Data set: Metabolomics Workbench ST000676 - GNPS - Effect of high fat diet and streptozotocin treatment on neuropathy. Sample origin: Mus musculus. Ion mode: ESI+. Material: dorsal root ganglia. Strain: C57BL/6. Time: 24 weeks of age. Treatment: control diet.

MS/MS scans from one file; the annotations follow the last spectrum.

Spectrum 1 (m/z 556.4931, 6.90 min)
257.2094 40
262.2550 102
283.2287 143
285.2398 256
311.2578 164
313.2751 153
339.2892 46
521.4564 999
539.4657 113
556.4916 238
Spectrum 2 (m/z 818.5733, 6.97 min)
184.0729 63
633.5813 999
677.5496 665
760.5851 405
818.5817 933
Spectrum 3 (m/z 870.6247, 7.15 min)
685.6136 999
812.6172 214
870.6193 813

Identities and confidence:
1 (556.4931): [M+NH4]+ of DG 30:1, C33H62O5 (rule-based lipid annotation).
Assigned peaks: 257.2094 C15H29O3+ | 311.2578 C19H35O3+ | 313.2751 C19H37O3+ | 339.2892 C21H39O3+ | 521.4564 C33H61O4+ loss of H2O + NH3 | 539.4657 C33H63O5+ loss of NH3 | 556.4916 precursor
2 (818.5733): Level 4: C47H81NO8P+.
Assigned peaks: 184.0729 C5H15NO4P+ | 633.5813 C41H77O4+ | 677.5496 C45H73O4+
3 (870.6247): PS 42:3, C48H88NO10P, [M+H]+; phosphatidylserine by its class-specific fragments. Only the total of carbons and double bonds is known.
Assigned peaks: 685.6136 C45H81O4+ | 812.6172 C46H87NO8P+ loss of C2H2O2 | 870.6193 precursor
